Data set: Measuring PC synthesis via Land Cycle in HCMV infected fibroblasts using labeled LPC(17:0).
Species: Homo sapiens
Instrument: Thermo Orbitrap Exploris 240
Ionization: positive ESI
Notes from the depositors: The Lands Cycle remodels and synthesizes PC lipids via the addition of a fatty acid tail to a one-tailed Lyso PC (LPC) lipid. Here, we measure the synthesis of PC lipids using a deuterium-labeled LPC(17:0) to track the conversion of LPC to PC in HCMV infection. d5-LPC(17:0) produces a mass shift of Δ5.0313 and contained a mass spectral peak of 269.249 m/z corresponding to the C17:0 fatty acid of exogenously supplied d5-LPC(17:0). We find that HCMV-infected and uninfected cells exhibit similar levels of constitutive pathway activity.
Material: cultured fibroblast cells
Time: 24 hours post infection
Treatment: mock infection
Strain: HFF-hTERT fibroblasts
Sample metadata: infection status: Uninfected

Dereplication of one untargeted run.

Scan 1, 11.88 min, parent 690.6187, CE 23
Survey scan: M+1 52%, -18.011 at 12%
(89.0596 100),(100.9685 76),(177.1124 77),(209.1267 66),(262.3205 74),(325.0924 75),(369.3513 75) = C27H45+,(400.2446 88),(579.8570 67)
Call: Level 3: CE 20:4 | C47H76O2 | [M+NH4]+.

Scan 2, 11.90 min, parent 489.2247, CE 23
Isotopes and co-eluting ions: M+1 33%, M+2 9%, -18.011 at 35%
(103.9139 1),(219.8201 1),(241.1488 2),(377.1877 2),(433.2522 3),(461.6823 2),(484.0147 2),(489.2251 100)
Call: Unknown.

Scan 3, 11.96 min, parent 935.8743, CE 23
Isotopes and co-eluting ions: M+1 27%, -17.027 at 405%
(100.1122 7) = C6H14N+,(102.1277 100) = C6H16N+,(103.1309 21),(119.9424 4),(380.8824 5),(494.2766 5),(530.1154 4),(615.3546 6),(709.4131 5),(861.4003 6)
Call: The ion is C58H115N2O6+. Another ion of the same compound would help confirm this. Confidence 0.95.

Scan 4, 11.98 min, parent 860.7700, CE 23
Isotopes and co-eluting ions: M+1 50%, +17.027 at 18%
(325.2738 14) = C20H37O3+,(561.4876 24) = C36H65O4+,(563.5026 33) = C36H67O4+,(573.4866 16) = C37H65O4+,(575.5030 100) = C37H67O4+,(577.5184 15) = C37H69O4+,(587.5025 13) = C38H67O4+,(589.5190 27) = C38H69O4+,(591.5332 16) = C38H71O4+,(860.7637 41) = precursor
Call: triacylglycerol; TG 51:3; C54H98O6; [M+NH4]+. Only the total of carbons and double bonds is known.

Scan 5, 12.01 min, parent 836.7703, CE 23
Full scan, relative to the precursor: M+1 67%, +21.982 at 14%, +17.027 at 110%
(523.4733 7) = C33H63O4+,(537.4877 74) = C34H65O4+,(549.4332 4),(549.4877 88) = C35H65O4+,(551.5036 36) = C35H67O4+,(563.5034 100) = C36H67O4+,(565.5187 32) = C36H69O4+,(577.5193 47) = C37H69O4+,(577.5744 4),(591.5343 45) = C38H71O4+
Call: [M+NH4]+ of TG 49:1, C52H98O6 (rule-based lipid annotation). Sum composition; the individual chains are not resolved.

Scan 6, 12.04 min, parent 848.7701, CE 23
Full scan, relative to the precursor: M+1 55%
(313.2734 8) = C19H37O3+,(549.4871 31) = C35H65O4+,(551.5029 20) = C35H67O4+,(561.4871 25) = C36H65O4+,(563.5027 100) = C36H67O4+,(565.5198 6) = C36H69O4+,(575.5028 73) = C37H67O4+,(577.5182 54) = C37H69O4+,(603.5356 5) = C39H71O4+,(848.7615 8) = precursor
Call: Lipid: TG 50:2 (C53H98O6, [M+NH4]+).

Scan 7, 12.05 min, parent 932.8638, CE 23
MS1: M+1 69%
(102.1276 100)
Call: The ion is C59H114NO6+. Confidence 0.91.

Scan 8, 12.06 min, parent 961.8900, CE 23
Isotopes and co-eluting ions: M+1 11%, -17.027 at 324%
(102.1276 100) = C6H16N+,(103.1308 22),(533.3038 4),(726.0002 4),(913.5875 3)
Call: The ion is C60H117N2O6+. Another ion of the same compound would help confirm this. Confidence 0.91.

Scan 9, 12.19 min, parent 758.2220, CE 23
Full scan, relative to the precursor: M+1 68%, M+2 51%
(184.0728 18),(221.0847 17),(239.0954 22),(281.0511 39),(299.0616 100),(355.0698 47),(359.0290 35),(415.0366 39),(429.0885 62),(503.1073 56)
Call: Unknown.

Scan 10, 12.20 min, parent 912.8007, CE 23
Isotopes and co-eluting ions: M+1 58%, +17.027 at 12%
(102.1278 21),(339.2898 31) = C21H39O3+,(565.5182 18) = C36H69O4+,(575.5036 29) = C37H67O4+,(589.5179 72) = C38H69O4+,(603.5345 100) = C39H71O4+,(613.5175 75) = C40H69O4+,(615.5366 15),(625.5208 21),(627.5339 60) = C41H71O4+
Call: The ion is C58H106NO6+. Confidence 0.97.

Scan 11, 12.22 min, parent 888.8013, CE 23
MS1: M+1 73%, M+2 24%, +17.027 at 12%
(576.5068 9),(577.5107 9),(589.5195 22) = C38H69O4+,(590.5219 88),(591.5259 100),(603.5338 14) = C39H71O4+,(604.5378 50),(605.5410 60),(618.5557 5),(619.5579 6)
Call: Level 3: TG 53:3 | C56H102O6 | [M+NH4]+.

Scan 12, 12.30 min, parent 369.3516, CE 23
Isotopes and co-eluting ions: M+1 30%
(57.0699 3) = C4H9+,(81.0699 2) = C6H9+,(109.1011 3) = C8H13+,(127.1117 4),(135.1168 4) = C10H15+,(147.1168 5) = C11H15+,(161.1324 5) = C12H17+,(243.2108 3) = C18H27+ loss of C9H18,(287.2733 2) = C21H35+ loss of C6H10,(369.3514 100) = precursor
Call: The ion is C27H45+. Possibly formed in the source. Confidence 1.00.
